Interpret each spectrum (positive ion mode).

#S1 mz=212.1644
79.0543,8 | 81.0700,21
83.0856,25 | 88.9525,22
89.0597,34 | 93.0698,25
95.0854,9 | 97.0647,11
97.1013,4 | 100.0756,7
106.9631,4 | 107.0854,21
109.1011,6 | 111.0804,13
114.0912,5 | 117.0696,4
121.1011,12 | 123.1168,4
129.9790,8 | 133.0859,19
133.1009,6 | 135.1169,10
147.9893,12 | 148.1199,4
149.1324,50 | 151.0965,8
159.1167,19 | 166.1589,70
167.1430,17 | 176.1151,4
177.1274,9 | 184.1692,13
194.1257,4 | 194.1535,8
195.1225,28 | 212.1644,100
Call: Ion formula C12H22NO2+; adduct and structure open. Confidence 1.00. It comes off at 6.6 min.
Annotated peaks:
- m/z 212.1644 C12H22NO2+ (precursor)
- m/z 194.1535 C12H20NO+ loss of H2O
- m/z 184.1692 C11H22NO+ loss of CO
- m/z 177.1274 C12H17O+ loss of H2O + NH3
- m/z 167.1430 C11H19O+ loss of CH3NO
- m/z 166.1589 C11H20N+ loss of CH2O2
- m/z 159.1167 C12H15+ loss of 2 H2O + NH3
- m/z 149.1324 C11H17+ loss of CH5NO2
- m/z 135.1169 C10H15+ loss of C2H7NO2
- m/z 133.1009 C10H13+ loss of C2H9NO2
- m/z 123.1168 C9H15+ loss of C3H7NO2
- m/z 121.1011 C9H13+ loss of C3H9NO2
- m/z 117.0696 C9H9+ loss of C3H13NO2
- m/z 114.0912 C6H12NO+ loss of C6H10O
- m/z 111.0804 C7H11O+
- m/z 109.1011 C8H13+
- m/z 107.0854 C8H11+
- m/z 100.0756 C5H10NO+
- m/z 97.1013 C7H13+
- m/z 97.0647 C6H9O+
- m/z 95.0854 C7H11+
- m/z 93.0698 C7H9+
- m/z 83.0856 C6H11+
- m/z 81.0700 C6H9+
- m/z 79.0543 C6H7+
Structure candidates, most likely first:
- azacyclotridecane-2,13-dione, O=C1CCCCCCCCCCC(=O)N1 as [M+H]+, p=16%
- 12-amino-12-oxododecanoic acid, NC(=O)CCCCCCCCCCC(=O)O as [M+H-H2O]+ (in silico), p=9%
- none of these, p=75%

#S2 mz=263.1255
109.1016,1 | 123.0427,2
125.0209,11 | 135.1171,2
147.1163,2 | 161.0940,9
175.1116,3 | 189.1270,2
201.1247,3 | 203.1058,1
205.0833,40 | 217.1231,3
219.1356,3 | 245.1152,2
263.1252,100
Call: Ion C13H20NaO4+, likely [M+Na]+ of C13H20O4; structure open. Confidence 0.94. It comes off at 6.7 min.
Annotated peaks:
- m/z 263.1252 C13H20NaO4+ (precursor)
- m/z 245.1152 C13H18NaO3+ loss of H2O
- m/z 219.1356 C12H20NaO2+ loss of CO2
- m/z 205.0833 C10H14NaO3+ loss of C3H6O
- m/z 201.1247 C12H18NaO+ loss of CH2O3
- m/z 189.1270 C13H17O+ loss of H3NaO3
- m/z 175.1116 C12H15O+ loss of CH5NaO3
- m/z 161.0940 C9H14NaO+
- m/z 147.1163 C11H15+
- m/z 135.1171 C10H15+
- m/z 125.0209 C4H6NaO3+

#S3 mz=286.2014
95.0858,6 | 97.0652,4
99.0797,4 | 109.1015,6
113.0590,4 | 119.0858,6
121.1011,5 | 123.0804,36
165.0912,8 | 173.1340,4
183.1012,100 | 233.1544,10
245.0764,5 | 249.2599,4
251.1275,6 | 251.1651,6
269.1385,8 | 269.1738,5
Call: Ion C15H28NO4+, likely [M+NH4]+ of C15H24O4; structure open. Confidence 0.97. It comes off at 6.7 min.
Annotated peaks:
- m/z 269.1738 C15H25O4+ loss of NH3
- m/z 233.1544 C15H21O2+ loss of 2 H2O + NH3
- m/z 183.1012 C10H15O3+
- m/z 123.0804 C8H11O+
- m/z 121.1011 C9H13+
- m/z 119.0858 C9H11+
- m/z 109.1015 C8H13+
- m/z 99.0797 C6H11O+
- m/z 97.0652 C6H9O+
- m/z 95.0858 C7H11+

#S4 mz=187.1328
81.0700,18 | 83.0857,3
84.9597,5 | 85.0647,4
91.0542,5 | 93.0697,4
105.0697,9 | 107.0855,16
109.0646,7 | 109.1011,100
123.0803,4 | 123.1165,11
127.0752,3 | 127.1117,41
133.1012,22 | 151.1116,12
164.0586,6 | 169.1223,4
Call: Ion C10H19O3+, likely [M+H]+ of C10H18O3; structure open. Confidence 0.71. It comes off at 6.7 min.
Annotated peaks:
- m/z 169.1223 C10H17O2+ loss of H2O
- m/z 151.1116 C10H15O+ loss of 2 H2O
- m/z 133.1012 C10H13+ loss of 3 H2O
- m/z 127.1117 C8H15O+ loss of C2H4O2
- m/z 123.1165 C9H15+ loss of CH2O2 + H2O
- m/z 109.1011 C8H13+ loss of C2H6O3
- m/z 109.0646 C7H9O+ loss of C3H10O2
- m/z 107.0855 C8H11+ loss of C2H8O3
- m/z 105.0697 C8H9+ loss of C2H10O3
- m/z 91.0542 C7H7+ loss of C3H12O3
- m/z 85.0647 C5H9O+
- m/z 81.0700 C6H9+

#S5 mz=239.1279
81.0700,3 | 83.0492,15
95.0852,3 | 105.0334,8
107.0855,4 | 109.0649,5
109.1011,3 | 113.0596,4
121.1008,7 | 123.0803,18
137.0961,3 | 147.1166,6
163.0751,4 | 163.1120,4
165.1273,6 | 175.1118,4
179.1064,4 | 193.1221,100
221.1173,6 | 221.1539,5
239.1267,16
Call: Ion C13H19O4+, likely [M+H]+ of C13H18O4; structure open. Confidence 0.92. It comes off at 6.7 min.
Annotated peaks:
- m/z 239.1267 C13H19O4+ (precursor)
- m/z 221.1173 C13H17O3+ loss of H2O
- m/z 193.1221 C12H17O2+ loss of CH2O2
- m/z 179.1064 C11H15O2+ loss of C2H4O2
- m/z 165.1273 C11H17O+ loss of C2H2O3
- m/z 163.1120 C11H15O+ loss of C2H4O3
- m/z 163.0751 C10H11O2+ loss of C3H8O2
- m/z 147.1166 C11H15+ loss of C2H4O4
- m/z 123.0803 C8H11O+
- m/z 121.1008 C9H13+
- m/z 109.0649 C7H9O+
- m/z 107.0855 C8H11+
- m/z 105.0334 C7H5O+
- m/z 83.0492 C5H7O+
Structure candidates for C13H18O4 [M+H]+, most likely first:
- CCC(=O)C1=C(O)C(C)(C)C(=O)C(C)(C)C1=O, p=6%
- CCCC(=O)C1=C(O)C(C)=C(O)C(C)(C)C1=O, p=4%
- none of these, p=90%

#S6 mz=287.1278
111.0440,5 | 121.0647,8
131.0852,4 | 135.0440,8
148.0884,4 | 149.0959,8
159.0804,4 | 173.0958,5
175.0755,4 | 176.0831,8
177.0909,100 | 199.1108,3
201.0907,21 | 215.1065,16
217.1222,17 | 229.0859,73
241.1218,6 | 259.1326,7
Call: Ion formula C17H19O4+; adduct and structure open. Confidence 0.97. It comes off at 6.7 min.
Annotated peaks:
- m/z 259.1326 C16H19O3+ loss of CO
- m/z 241.1218 C16H17O2+ loss of CH2O2
- m/z 229.0859 C14H13O3+ loss of C3H6O
- m/z 217.1222 C14H17O2+ loss of C3H2O2
- m/z 215.1065 C14H15O2+ loss of C3H4O2
- m/z 201.0907 C13H13O2+ loss of C4H6O2
- m/z 177.0909 C11H13O2+
- m/z 175.0755 C11H11O2+
- m/z 173.0958 C12H13O+
- m/z 149.0959 C10H13O+
- m/z 135.0440 C8H7O2+
- m/z 121.0647 C8H9O+
- m/z 111.0440 C6H7O2+

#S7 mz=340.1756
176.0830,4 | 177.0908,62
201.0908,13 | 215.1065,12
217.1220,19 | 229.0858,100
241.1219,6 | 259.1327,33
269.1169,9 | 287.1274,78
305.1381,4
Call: Ion C17H26NO6+, likely [M+NH4]+ of C17H22O6; structure open. Confidence 0.99. It comes off at 6.7 min.
Annotated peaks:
- m/z 287.1274 C17H19O4+ loss of 2 H2O + NH3
- m/z 269.1169 C17H17O3+ loss of H9NO3
- m/z 259.1327 C16H19O3+ loss of CH7NO3
- m/z 241.1219 C16H17O2+ loss of CH9NO4
- m/z 229.0858 C14H13O3+
- m/z 217.1220 C14H17O2+
- m/z 215.1065 C14H15O2+
- m/z 177.0908 C11H13O2+

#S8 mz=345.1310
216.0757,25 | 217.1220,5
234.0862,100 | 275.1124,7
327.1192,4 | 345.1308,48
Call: Ion C17H22NaO6+, likely [M+Na]+ of C17H22O6; structure open. Another ion of the same compound would help confirm this. Confidence 0.92. It comes off at 6.7 min.
Annotated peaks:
- m/z 345.1308 C17H22NaO6+ (precursor)
- m/z 327.1192 C17H20NaO5+ loss of H2O
- m/z 234.0862 C11H15NaO4+•
- m/z 217.1220 C14H17O2+
- m/z 216.0757 C11H13NaO3+•

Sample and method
Instrument: Q Exactive
Study design: Ocean dissolved organic matter (DOM) from a coastal pier was extracted on PPL sorbent at different sample pH values to optimize extraction. Duplicate extractions at pH 3 to 6 are compared, with blanks included.
Run details: run type: blank
Dataset: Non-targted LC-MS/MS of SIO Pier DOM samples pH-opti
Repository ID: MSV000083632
